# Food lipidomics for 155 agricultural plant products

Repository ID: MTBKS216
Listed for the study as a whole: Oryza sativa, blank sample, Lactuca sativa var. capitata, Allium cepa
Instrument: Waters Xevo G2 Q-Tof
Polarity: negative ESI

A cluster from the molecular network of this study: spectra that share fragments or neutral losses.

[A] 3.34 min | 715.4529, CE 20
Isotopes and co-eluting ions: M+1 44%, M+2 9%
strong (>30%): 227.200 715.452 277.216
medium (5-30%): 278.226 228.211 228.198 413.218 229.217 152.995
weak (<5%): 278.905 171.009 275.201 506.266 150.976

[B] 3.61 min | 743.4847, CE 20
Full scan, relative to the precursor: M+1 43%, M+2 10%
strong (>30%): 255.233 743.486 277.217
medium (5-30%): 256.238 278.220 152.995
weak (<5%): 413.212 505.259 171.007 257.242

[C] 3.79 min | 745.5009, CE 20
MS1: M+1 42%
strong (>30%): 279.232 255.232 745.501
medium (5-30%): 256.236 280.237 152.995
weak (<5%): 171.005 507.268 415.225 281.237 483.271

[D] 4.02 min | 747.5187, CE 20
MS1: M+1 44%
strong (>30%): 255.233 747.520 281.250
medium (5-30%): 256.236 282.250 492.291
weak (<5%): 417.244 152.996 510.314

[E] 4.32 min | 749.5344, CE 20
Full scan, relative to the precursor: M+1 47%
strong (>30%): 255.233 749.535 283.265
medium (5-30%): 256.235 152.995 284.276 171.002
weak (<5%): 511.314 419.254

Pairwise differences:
B to C: +2.016, +H2
B to E: +6.050, +H6
B to D: +4.034, +H4
A to B: +28.032, +C2H4

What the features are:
B: phosphatidylglycerol (or its isomer BMP); PG 16:0_18:3; C40H73O10P; [M-H]-.
C: Fragments are those of a phosphatidylglycerol (or its isomer BMP). Mass fits PG 16:0_18:2, C40H75O10P, as [M-H]-.
E: Level 3: PG 16:0_18:0 | C40H79O10P | [M-H]-.
D: Lipid: PG 16:0_18:1 (C40H77O10P, [M-H]-).
A: Level 3: PG 14:0_18:3 | C38H69O10P | [M-H]-.
